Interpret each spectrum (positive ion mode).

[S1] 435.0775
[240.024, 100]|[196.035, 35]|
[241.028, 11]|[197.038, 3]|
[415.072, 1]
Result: No confident match or formula. Observed at 120 s.

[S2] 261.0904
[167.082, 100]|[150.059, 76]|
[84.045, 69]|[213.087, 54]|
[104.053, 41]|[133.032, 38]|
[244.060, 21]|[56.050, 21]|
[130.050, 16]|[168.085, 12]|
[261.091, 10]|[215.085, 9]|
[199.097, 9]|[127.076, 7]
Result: Tentative: PyroGlu-Met (C10H16N2O4S, [M+H]+), CSCCC(NC(=O)C1CCC(=O)N1)C(=O)O, or a close isomer. Class: Carboxylic acids and derivatives. Observed at 72 s.
Assigned peaks: 261.091 = C10H17N2O4S+ precursor; 215.085 = C9H15N2O2S+ (loss of CH2O2); 213.087 = C9H13N2O4+ (loss of CH4S); 167.082 = C8H11N2O2+ (loss of C2H6O2S); 150.059 = C5H12NO2S+ (loss of C5H5NO2); 133.032 = C5H9O2S+ (loss of C5H8N2O2); 130.050 = C5H8NO3+ (loss of C5H9NOS); 104.053 = C4H10NS+ (loss of C6H7NO4); 84.045 = C4H6NO+ (loss of C6H11NO3S)

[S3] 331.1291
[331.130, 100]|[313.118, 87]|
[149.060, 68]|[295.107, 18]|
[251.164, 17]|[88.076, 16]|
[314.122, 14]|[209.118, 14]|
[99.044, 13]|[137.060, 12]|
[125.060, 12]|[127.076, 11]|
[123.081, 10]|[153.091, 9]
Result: Tentative composition C17H19N2O5+. Confidence 0.60. Observed at 172 s.
Assigned peaks: 331.130 = C17H19N2O5+ precursor; 313.118 = C17H17N2O4+ (loss of H2O); 295.107 = C17H15N2O3+ (loss of 2 H2O); 153.091 = C9H13O2+ (loss of C8H6N2O3); 149.060 = C9H9O2+ (loss of C8H10N2O3); 137.060 = C8H9O2+ (loss of C9H10N2O3); 127.076 = C7H11O2+; 125.060 = C7H9O2+; 123.081 = C8H11O+; 99.044 = C5H7O2+; 88.076 = C4H10NO+

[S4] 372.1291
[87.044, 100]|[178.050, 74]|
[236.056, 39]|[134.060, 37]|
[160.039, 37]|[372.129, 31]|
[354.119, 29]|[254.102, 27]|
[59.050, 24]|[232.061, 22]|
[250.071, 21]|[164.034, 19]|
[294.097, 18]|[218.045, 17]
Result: C16H22NO9+; most likely C16H21NO9 as [M+H]+. No structure assigned. Confidence 0.94. Observed at 135 s.
Assigned peaks: 372.129 = C16H22NO9+ precursor; 354.119 = C16H20NO8+ (loss of H2O); 294.097 = C14H16NO6+ (loss of C2H6O3); 254.102 = C12H16NO5+ (loss of C4H6O4); 250.071 = C12H12NO5+ (loss of C4H10O4); 236.056 = C11H10NO5+ (loss of C5H12O4); 178.050 = C9H8NO3+ (loss of C7H14O6); 164.034 = C8H6NO3+; 160.039 = C9H6NO2+; 134.060 = C8H8NO+; 87.044 = C4H7O2+; 59.050 = C3H7O+

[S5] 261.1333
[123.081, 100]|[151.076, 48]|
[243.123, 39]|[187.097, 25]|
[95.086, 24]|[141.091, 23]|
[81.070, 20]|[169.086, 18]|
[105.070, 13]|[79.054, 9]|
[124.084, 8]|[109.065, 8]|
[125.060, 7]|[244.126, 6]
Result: C12H21O6+; most likely C12H20O6 as [M+H]+. No structure assigned. Confidence 0.81. Observed at 147 s.
Assigned peaks: 243.123 = C12H19O5+ (loss of H2O); 187.097 = C9H15O4+ (loss of C3H6O2); 169.086 = C9H13O3+ (loss of C3H8O3); 151.076 = C9H11O2+ (loss of C3H10O4); 141.091 = C8H13O2+ (loss of C4H8O4); 125.060 = C7H9O2+ (loss of C5H12O4); 123.081 = C8H11O+ (loss of C4H10O5); 109.065 = C7H9O+ (loss of C5H12O5); 105.070 = C8H9+ (loss of C4H12O6); 95.086 = C7H11+ (loss of C5H10O6); 81.070 = C6H9+ (loss of C6H12O6); 79.054 = C6H7+ (loss of C6H14O6)

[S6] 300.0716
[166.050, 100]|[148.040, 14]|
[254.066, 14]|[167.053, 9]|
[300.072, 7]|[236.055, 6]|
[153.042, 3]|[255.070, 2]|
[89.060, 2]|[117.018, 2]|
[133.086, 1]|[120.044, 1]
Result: Level 3: related to the [M+H]+ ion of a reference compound, CC(O)(CC(Nc1cc(C(=O)O)ccc1O)C(=O)O)C(=O)O, with -CH2 (-14.0157 Da). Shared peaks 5, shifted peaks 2. That gives C12H13NO8 ([M+H]+). Treat the relationship as a lead only. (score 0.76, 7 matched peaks). Observed at 83 s.
Assigned peaks: 300.072 = C12H14NO8+ precursor; 254.066 = C11H12NO6+ (loss of CH2O2); 236.055 = C11H10NO5+ (loss of CH2O2 + H2O); 166.050 = C8H8NO3+ (loss of C4H6O5); 148.040 = C8H6NO2+ (loss of C4H8O6); 120.044 = C7H6NO+ (loss of C5H8O7)

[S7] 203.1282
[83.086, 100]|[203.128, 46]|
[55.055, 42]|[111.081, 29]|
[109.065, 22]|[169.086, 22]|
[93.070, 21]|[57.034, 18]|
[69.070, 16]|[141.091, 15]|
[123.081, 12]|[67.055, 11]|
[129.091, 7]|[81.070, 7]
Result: Ion formula C10H19O4+; adduct and structure open. Confidence 0.98. Observed at 133 s.
Assigned peaks: 203.128 = C10H19O4+ precursor; 169.086 = C9H13O3+ (loss of CH6O); 141.091 = C8H13O2+ (loss of C2H6O2); 129.091 = C7H13O2+ (loss of C3H6O2); 123.081 = C8H11O+ (loss of C2H8O3); 111.081 = C7H11O+ (loss of C3H8O3); 109.065 = C7H9O+ (loss of C3H10O3); 93.070 = C7H9+ (loss of C3H10O4); 83.086 = C6H11+ (loss of C4H8O4); 81.070 = C6H9+ (loss of C4H10O4); 69.070 = C5H9+ (loss of C5H10O4); 67.055 = C5H7+ (loss of C5H12O4); 57.034 = C3H5O+ (loss of C7H14O3); 55.055 = C4H7+ (loss of C6H12O4)

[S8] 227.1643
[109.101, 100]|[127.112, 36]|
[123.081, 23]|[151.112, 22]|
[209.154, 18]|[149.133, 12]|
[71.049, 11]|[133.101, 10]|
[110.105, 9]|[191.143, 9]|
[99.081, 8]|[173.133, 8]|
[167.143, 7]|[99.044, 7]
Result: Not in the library, but it fragments like 6-[(2Z)-pent-2-en-1-yl]oxan-2-one (CCC=CCC1CCCC(=O)O1) offset by +58.0419 = +C3H6O. 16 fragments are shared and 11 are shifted. Likely C13H22O3, observed as [M+H]+. The scaffold is a hypothesis. Observed at 172 s.
Assigned peaks: 209.154 = C13H21O2+ (loss of H2O); 191.143 = C13H19O+ (loss of 2 H2O); 167.143 = C11H19O+ (loss of C2H4O2); 151.112 = C10H15O+ (loss of C3H8O2); 133.101 = C10H13+ (loss of C3H10O3); 127.112 = C8H15O+ (loss of C5H8O2); 123.081 = C8H11O+ (loss of C5H12O2); 109.101 = C8H13+ (loss of C5H10O3); 99.044 = C5H7O2+ (loss of C8H16O); 71.049 = C4H7O+ (loss of C9H16O2)

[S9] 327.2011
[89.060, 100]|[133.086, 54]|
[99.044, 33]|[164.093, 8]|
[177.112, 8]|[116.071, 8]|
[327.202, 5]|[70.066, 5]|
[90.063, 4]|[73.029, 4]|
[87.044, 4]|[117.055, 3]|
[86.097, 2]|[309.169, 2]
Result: Best structure, with high confidence: heptaethylene glycol, OCCOCCOCCOCCOCCOCCOCCO (C14H30O8, [M+H]+). Likely class: Organooxygen compounds. Confidence 0.96. Observed at 136 s.
Chance of each structure for C14H30O8 [M+H]+: heptaethylene glycol, OCCOCCOCCOCCOCCOCCOCCO (96%); other (4%)
Assigned peaks: 327.202 = C14H31O8+ precursor; 177.112 = C8H17O4+ (loss of C6H14O4); 133.086 = C6H13O3+ (loss of C8H18O5); 99.044 = C5H7O2+; 89.060 = C4H9O2+

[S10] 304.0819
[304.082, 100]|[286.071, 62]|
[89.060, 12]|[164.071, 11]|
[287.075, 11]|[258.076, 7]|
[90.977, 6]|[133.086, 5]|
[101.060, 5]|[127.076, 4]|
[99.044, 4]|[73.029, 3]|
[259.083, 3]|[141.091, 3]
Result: C15H14NO6+; most likely C15H13NO6 as [M+H]+. No structure assigned. Confidence 0.84. Observed at 167 s.
Assigned peaks: 304.082 = C15H14NO6+ precursor; 286.071 = C15H12NO5+ (loss of H2O); 258.076 = C14H12NO4+ (loss of CH2O2); 164.071 = C9H10NO2+ (loss of C6H4O4); 101.060 = C5H9O2+; 99.044 = C5H7O2+; 73.029 = C3H5O2+

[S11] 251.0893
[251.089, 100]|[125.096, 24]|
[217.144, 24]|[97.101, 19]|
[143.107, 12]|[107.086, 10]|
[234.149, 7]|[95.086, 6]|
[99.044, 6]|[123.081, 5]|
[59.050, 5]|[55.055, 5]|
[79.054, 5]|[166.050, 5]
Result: C11H16NaO5+; most likely C11H16O5 as [M+Na]+. No structure assigned. Confidence 0.93. Observed at 160 s.
Assigned peaks: 251.089 = C11H16NaO5+ precursor; 143.107 = C8H15O2+ (loss of C3HNaO3); 125.096 = C8H13O+ (loss of C3H3NaO4); 123.081 = C8H11O+ (loss of C3H5NaO4); 107.086 = C8H11+ (loss of C3H5NaO5); 99.044 = C5H7O2+ (loss of C6H9NaO3); 97.101 = C7H13+ (loss of C4H3NaO5); 95.086 = C7H11+ (loss of C4H5NaO5); 79.054 = C6H7+ (loss of C5H9NaO5); 59.050 = C3H7O+ (loss of C8H9NaO4); 55.055 = C4H7+ (loss of C7H9NaO5)

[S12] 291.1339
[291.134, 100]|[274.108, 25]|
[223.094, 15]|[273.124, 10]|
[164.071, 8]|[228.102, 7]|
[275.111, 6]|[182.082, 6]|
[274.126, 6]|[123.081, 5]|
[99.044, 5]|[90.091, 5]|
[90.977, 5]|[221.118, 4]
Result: Ion formula C15H19N2O4+; adduct and structure open. Confidence 0.98. Observed at 112 s.
Assigned peaks: 291.134 = C15H19N2O4+ precursor; 274.108 = C15H16NO4+ (loss of NH3); 273.124 = C15H17N2O3+ (loss of H2O); 228.102 = C14H14NO2+ (loss of CH5NO2); 221.118 = C13H17O3+ (loss of C2H2N2O); 182.082 = C9H12NO3+ (loss of C6H7NO); 164.071 = C9H10NO2+ (loss of C6H9NO2); 123.081 = C8H11O+ (loss of C7H8N2O3); 99.044 = C5H7O2+ (loss of C10H12N2O2); 90.091 = C4H12NO+

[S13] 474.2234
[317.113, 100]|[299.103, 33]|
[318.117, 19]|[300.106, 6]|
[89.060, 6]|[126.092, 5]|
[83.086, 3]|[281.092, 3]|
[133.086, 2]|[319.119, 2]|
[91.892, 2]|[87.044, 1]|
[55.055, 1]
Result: Ion formula C24H32N3O7+; adduct and structure open. Confidence 0.96. Observed at 178 s.
Assigned peaks: 317.113 = C16H17N2O5+ (loss of C8H15NO2); 299.103 = C16H15N2O4+ (loss of C8H17NO3); 126.092 = C7H12NO+

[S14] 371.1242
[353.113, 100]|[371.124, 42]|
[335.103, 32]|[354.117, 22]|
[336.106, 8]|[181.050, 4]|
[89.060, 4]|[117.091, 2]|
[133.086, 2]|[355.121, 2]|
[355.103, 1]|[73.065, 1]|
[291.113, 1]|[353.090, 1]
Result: The ion is best explained as C19H19N2O6+. Observed at 165 s.
Assigned peaks: 371.124 = C19H19N2O6+ precursor; 353.113 = C19H17N2O5+ (loss of H2O); 335.103 = C19H15N2O4+ (loss of 2 H2O)

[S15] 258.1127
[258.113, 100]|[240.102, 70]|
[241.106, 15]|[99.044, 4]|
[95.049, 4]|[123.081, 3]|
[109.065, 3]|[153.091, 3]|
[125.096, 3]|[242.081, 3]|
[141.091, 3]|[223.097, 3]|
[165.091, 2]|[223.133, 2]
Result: C15H16NO3+; most likely C15H15NO3 as [M+H]+. No structure assigned. Confidence 0.83. Observed at 138 s.
Assigned peaks: 258.113 = C15H16NO3+ precursor; 240.102 = C15H14NO2+ (loss of H2O); 123.081 = C8H11O+ (loss of C7H5NO2); 109.065 = C7H9O+ (loss of C8H7NO2); 99.044 = C5H7O2+ (loss of C10H9NO); 95.049 = C6H7O+ (loss of C9H9NO2)

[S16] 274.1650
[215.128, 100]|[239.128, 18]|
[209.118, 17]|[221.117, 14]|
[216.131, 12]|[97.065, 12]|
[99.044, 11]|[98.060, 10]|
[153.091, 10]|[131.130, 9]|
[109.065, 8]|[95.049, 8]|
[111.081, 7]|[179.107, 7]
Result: C13H24NO5+; most likely C13H20O5 as [M+NH4]+. No structure assigned. Confidence 0.94. Observed at 158 s.
Assigned peaks: 239.128 = C13H19O4+ (loss of H2O + NH3); 221.117 = C13H17O3+ (loss of 2 H2O + NH3); 215.128 = C11H19O4+ (loss of C2H5NO); 209.118 = C12H17O3+ (loss of CH7NO2); 179.107 = C11H15O2+ (loss of C2H9NO3); 153.091 = C9H13O2+ (loss of C4H11NO3); 111.081 = C7H11O+ (loss of C6H13NO4); 109.065 = C7H9O+ (loss of C6H15NO4); 99.044 = C5H7O2+ (loss of C8H17NO3); 97.065 = C6H9O+ (loss of C7H15NO4); 95.049 = C6H7O+ (loss of C7H17NO4)

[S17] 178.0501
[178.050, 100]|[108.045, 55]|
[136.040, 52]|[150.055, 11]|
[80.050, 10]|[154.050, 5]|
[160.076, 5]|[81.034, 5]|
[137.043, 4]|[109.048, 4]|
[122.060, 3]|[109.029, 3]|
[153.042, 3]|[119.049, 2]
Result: Best structure, with high confidence: N-Acetyl Mesalazine, CC(=O)Nc1ccc(O)c(C(=O)O)c1 (C9H9NO4, [M+H-H2O]+). Likely class: Benzene and substituted derivatives. Confidence 0.92. Observed at 119 s.
Chance of each structure for C9H9NO4 [M+H-H2O]+: N-Acetyl Mesalazine, CC(=O)Nc1ccc(O)c(C(=O)O)c1 (92%); other (8%)
Assigned peaks: 178.050 = C9H8NO3+ precursor; 150.055 = C8H8NO2+ (loss of CO); 136.040 = C7H6NO2+ (loss of C2H2O); 122.060 = C7H8NO+ (loss of C2O2); 119.049 = C8H7O+ (loss of CHNO2); 109.029 = C6H5O2+ (loss of C3H3NO); 108.045 = C6H6NO+ (loss of C3H2O2); 81.034 = C5H5O+ (loss of C4H3NO2); 80.050 = C5H6N+ (loss of C4H2O3)

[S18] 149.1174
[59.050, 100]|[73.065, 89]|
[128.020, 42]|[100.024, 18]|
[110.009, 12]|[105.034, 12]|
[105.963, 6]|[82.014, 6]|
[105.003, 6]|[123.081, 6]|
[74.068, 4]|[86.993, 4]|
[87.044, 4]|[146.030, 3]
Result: C7H17O3+; most likely C7H16O3 as [M+H]+. No structure assigned. Likely class: Organooxygen compounds. Confidence 0.98. Observed at 112 s.
Assigned peaks: 73.065 = C4H9O+ (loss of C3H8O2); 59.050 = C3H7O+ (loss of C4H10O2)

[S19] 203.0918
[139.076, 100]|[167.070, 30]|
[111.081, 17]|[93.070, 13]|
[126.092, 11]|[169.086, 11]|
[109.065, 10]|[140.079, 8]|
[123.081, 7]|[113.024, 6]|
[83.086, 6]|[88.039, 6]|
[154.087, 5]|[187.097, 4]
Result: Ion formula C9H15O5+; adduct and structure open. Confidence 0.99. Observed at 126 s.
Assigned peaks: 167.070 = C9H11O3+ (loss of 2 H2O); 139.076 = C8H11O2+ (loss of CH2O2 + H2O); 123.081 = C8H11O+ (loss of CH4O4); 113.024 = C5H5O3+ (loss of C4H10O2); 111.081 = C7H11O+ (loss of C2H4O4); 109.065 = C7H9O+ (loss of C2H6O4); 93.070 = C7H9+ (loss of C2H6O5); 83.086 = C6H11+ (loss of C3H4O5)

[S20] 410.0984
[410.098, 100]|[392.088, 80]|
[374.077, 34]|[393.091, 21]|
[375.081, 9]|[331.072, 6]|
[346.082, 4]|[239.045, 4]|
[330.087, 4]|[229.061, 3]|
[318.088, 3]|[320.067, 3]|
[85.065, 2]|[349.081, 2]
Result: C20H16N3O7+; most likely C20H15N3O7 as [M+H]+. No structure assigned. Confidence 0.95. Observed at 177 s.
Assigned peaks: 410.098 = C20H16N3O7+ precursor; 392.088 = C20H14N3O6+ (loss of H2O); 374.077 = C20H12N3O5+ (loss of 2 H2O); 346.082 = C19H12N3O4+ (loss of CH2O2 + H2O); 331.072 = C19H11N2O4+ (loss of CH5NO3); 330.087 = C19H12N3O3+ (loss of CH4O4); 239.045 = C13H7N2O3+ (loss of C7H9NO4); 229.061 = C12H9N2O3+ (loss of C8H7NO4)

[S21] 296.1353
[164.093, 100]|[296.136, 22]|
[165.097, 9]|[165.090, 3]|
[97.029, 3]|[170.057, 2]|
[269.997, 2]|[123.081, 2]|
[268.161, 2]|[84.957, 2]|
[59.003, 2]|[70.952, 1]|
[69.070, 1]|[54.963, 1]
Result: C12H18N5O4+; most likely C12H17N5O4 as [M+H]+. No structure assigned. Likely class: Purine nucleosides. Confidence 0.91. Observed at 64 s.
Chance of each structure for C12H17N5O4 [M+H]+: N6,N6-Dimethyladenosine, CN(C)c1ncnc2c1ncn2C1OC(CO)C(O)C1O (30%); n6-ethyladenosine, CCNc1ncnc2c1ncn2C1OC(CO)C(O)C1O (3%); other (67%)
Assigned peaks: 296.136 = C12H18N5O4+ precursor; 164.093 = C7H10N5+ (loss of C5H8O4)

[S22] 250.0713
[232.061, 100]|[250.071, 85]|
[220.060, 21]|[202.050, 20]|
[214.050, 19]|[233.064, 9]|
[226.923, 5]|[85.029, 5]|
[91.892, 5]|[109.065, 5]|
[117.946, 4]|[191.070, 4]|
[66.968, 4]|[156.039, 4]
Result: Ion formula C12H12NO5+; adduct and structure open. Confidence 0.93. Observed at 106 s.
Assigned peaks: 250.071 = C12H12NO5+ precursor; 232.061 = C12H10NO4+ (loss of H2O); 220.060 = C11H10NO4+ (loss of CH2O); 214.050 = C12H8NO3+ (loss of 2 H2O); 202.050 = C11H8NO3+ (loss of CH4O2); 191.070 = C11H11O3+ (loss of CHNO2); 109.065 = C7H9O+ (loss of C5H3NO4); 85.029 = C4H5O2+ (loss of C8H7NO3)

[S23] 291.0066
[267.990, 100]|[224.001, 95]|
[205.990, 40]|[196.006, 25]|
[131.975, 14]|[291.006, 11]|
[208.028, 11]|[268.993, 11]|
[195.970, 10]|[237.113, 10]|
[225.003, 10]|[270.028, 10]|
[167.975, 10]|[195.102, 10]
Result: No confident match or formula. Observed at 120 s.

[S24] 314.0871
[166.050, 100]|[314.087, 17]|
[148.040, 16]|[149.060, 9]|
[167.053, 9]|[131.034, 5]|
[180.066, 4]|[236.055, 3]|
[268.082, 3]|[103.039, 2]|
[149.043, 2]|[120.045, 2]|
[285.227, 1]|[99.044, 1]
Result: C13H16NO8+; most likely C13H15NO8 as [M+H]+. No structure assigned. Confidence 0.93. Observed at 149 s.
Assigned peaks: 314.087 = C13H16NO8+ precursor; 180.066 = C9H10NO3+ (loss of C4H6O5); 166.050 = C8H8NO3+ (loss of C5H8O5); 149.060 = C9H9O2+ (loss of C4H7NO6); 148.040 = C8H6NO2+ (loss of C5H10O6); 131.034 = C5H7O4+ (loss of C8H9NO4)

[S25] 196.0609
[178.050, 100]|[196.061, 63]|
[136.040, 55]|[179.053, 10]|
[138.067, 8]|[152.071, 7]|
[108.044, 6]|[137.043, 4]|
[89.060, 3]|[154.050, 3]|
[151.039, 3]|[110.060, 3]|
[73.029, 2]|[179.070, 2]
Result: Putatively N-Acetyl Mesalazine (C9H9NO4, [M+H]+): CC(=O)Nc1ccc(O)c(C(=O)O)c1. Class: Benzene and substituted derivatives. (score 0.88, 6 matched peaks). Observed at 127 s.
Assigned peaks: 196.061 = C9H10NO4+ precursor; 178.050 = C9H8NO3+ (loss of H2O); 154.050 = C7H8NO3+ (loss of C2H2O); 152.071 = C8H10NO2+ (loss of CO2); 136.040 = C7H6NO2+ (loss of C2H4O2); 110.060 = C6H8NO+ (loss of C3H2O3); 108.044 = C6H6NO+ (loss of C3H4O3); 73.029 = C3H5O2+ (loss of C6H5NO2)

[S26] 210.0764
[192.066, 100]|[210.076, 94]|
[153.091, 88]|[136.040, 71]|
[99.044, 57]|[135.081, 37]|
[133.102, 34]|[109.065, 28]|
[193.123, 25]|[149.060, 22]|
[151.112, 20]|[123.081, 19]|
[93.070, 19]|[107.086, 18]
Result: Ion formula C10H12NO4+; adduct and structure open. Confidence 0.92. Observed at 154 s.
Assigned peaks: 210.076 = C10H12NO4+ precursor; 192.066 = C10H10NO3+ (loss of H2O); 149.060 = C9H9O2+ (loss of CH3NO2); 136.040 = C7H6NO2+ (loss of C3H6O2); 135.081 = C9H11O+ (loss of CHNO3); 123.081 = C8H11O+ (loss of C2HNO3); 109.065 = C7H9O+ (loss of C3H3NO3); 107.086 = C8H11+ (loss of C2HNO4); 99.044 = C5H7O2+ (loss of C5H5NO2); 93.070 = C7H9+ (loss of C3H3NO4)

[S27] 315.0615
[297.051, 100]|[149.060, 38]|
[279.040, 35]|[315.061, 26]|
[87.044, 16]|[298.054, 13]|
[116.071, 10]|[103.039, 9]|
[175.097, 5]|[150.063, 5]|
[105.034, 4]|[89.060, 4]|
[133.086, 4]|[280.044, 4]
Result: C15H11N2O6+; most likely C15H10N2O6 as [M+H]+. No structure assigned. Confidence 0.89. Observed at 115 s.
Assigned peaks: 315.061 = C15H11N2O6+ precursor; 297.051 = C15H9N2O5+ (loss of H2O); 105.034 = C7H5O+

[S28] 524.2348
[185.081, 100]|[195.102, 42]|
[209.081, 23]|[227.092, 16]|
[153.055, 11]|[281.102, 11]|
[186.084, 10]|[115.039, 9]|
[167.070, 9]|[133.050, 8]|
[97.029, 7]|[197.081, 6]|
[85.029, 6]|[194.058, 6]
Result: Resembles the [M+NH4]+ spectrum of 2-[(3,4,5-trihydroxyoxan-2-yl)oxymethyl]-6-(3,4,5-trimethoxyphenoxy)oxane-3,4,5-triol (COc1cc(OC2OC(COC3OCC(O)C(O)C3O)C(O)C(O)C2O)cc(OC)c1OC, m/z 496.2025); the precursor differs by +C2H4. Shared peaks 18, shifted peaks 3. Likely C22H34O13, observed as [M+NH4]+. The formula is firmer than the structure. Observed at 135 s.
Assigned peaks: 281.102 = C14H17O6+; 227.092 = C11H15O5+; 209.081 = C11H13O4+; 197.081 = C10H13O4+; 195.102 = C11H15O3+; 185.081 = C9H13O4+; 167.070 = C9H11O3+; 153.055 = C8H9O3+; 133.050 = C5H9O4+; 115.039 = C5H7O3+; 97.029 = C5H5O2+; 85.029 = C4H5O2+

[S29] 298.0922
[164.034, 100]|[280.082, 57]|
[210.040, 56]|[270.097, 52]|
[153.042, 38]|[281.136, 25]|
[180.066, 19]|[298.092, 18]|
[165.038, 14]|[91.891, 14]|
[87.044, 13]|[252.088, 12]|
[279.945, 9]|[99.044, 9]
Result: C13H16NO7+; most likely C13H15NO7 as [M+H]+. No structure assigned. Confidence 0.76. Observed at 105 s.
Assigned peaks: 298.092 = C13H16NO7+ precursor; 280.082 = C13H14NO6+ (loss of H2O); 270.097 = C12H16NO6+ (loss of CO); 252.088 = C12H14NO5+ (loss of CH2O2); 210.040 = C9H8NO5+ (loss of C4H8O2); 180.066 = C9H10NO3+ (loss of C4H6O4); 164.034 = C8H6NO3+ (loss of C5H10O4); 153.042 = C7H7NO3+•; 99.044 = C5H7O2+ (loss of C8H9NO5); 87.044 = C4H7O2+

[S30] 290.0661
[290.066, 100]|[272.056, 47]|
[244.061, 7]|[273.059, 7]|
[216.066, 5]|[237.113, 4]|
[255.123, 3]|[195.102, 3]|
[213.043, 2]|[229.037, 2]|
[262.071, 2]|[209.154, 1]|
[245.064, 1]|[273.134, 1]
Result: C14H12NO6+; most likely C14H11NO6 as [M+H]+. No structure assigned. Confidence 0.89. Observed at 159 s.
Assigned peaks: 290.066 = C14H12NO6+ precursor; 272.056 = C14H10NO5+ (loss of H2O); 244.061 = C13H10NO4+ (loss of CH2O2); 216.066 = C12H10NO3+ (loss of C2H2O3)

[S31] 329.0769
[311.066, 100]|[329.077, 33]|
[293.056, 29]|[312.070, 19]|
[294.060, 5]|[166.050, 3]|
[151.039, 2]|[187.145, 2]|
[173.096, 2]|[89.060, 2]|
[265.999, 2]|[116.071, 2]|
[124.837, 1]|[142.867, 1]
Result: C16H13N2O6+; most likely C16H12N2O6 as [M+H]+. No structure assigned. Confidence 0.93. Observed at 84 s.
Chance of each structure for C16H12N2O6 [M+H]+: Actinocin, Cc1c2oc3c(C)ccc(C(=O)O)c3nc-2c(C(=O)O)c(N)c1=O (16%); O=C(O)c1cccc(N=CC=Nc2cccc(C(=O)O)c2O)c1O (10%); O=C(O)c1cc(N=CC=Nc2ccc(O)c(C(=O)O)c2)ccc1O (5%); O=C(O)c1ccc(N=CC=Nc2ccc(C(=O)O)c(O)c2)cc1O (4%); other (65%)
Assigned peaks: 329.077 = C16H13N2O6+ precursor; 311.066 = C16H11N2O5+ (loss of H2O); 293.056 = C16H9N2O4+ (loss of 2 H2O)

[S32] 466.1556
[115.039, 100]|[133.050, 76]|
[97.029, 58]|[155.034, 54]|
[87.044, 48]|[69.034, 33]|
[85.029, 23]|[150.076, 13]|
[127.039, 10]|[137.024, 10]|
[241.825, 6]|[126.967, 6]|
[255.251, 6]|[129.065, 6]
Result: C18H28NO13+; most likely C18H24O13 as [M+NH4]+. No structure assigned. Confidence 0.98. Observed at 65 s.
Chance of each structure for C18H24O13 [M+NH4]+: O=C(OC1OC(COC2OCC(O)(CO)C2O)C(O)C(O)C1O)c1ccc(O)c(O)c1 (13%); O=C(O)c1ccc(O)c(OC2OC(COC3OCC(O)(CO)C3O)C(O)C(O)C2O)c1 (in silico) (4%); O=C(O)c1ccc(OC2OC(COC3OCC(O)(CO)C3O)C(O)C(O)C2O)c(O)c1 (in silico) (4%); other (79%)
Assigned peaks: 155.034 = C7H7O4+; 150.076 = C5H12NO4+; 137.024 = C7H5O3+; 133.050 = C5H9O4+; 127.039 = C6H7O3+; 115.039 = C5H7O3+; 97.029 = C5H5O2+; 87.044 = C4H7O2+; 85.029 = C4H5O2+; 69.034 = C4H5O+

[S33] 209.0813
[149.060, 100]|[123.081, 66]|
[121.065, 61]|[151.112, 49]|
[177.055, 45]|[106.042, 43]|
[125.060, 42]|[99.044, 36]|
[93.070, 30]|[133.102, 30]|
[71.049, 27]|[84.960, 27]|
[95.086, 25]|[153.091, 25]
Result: Ion formula C11H13O4+; adduct and structure open. Confidence 1.00. Observed at 168 s.
Assigned peaks: 177.055 = C10H9O3+ (loss of CH4O); 153.091 = C9H13O2+ (loss of C2O2); 149.060 = C9H9O2+ (loss of C2H4O2); 125.060 = C7H9O2+ (loss of C4H4O2); 123.081 = C8H11O+ (loss of C3H2O3); 121.065 = C8H9O+ (loss of C3H4O3); 106.042 = C7H6O+•; 99.044 = C5H7O2+ (loss of C6H6O2); 95.086 = C7H11+ (loss of C4H2O4); 93.070 = C7H9+ (loss of C4H4O4); 71.049 = C4H7O+ (loss of C7H6O3)

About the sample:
Organism: Homo sapiens
MS platform: Q Exactive
Study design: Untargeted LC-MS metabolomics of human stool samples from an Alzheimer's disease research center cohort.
Sample metadata: material: stool
Dataset: U19 Stanford ADRC Samples
Keywords: metabolomics, stool samples
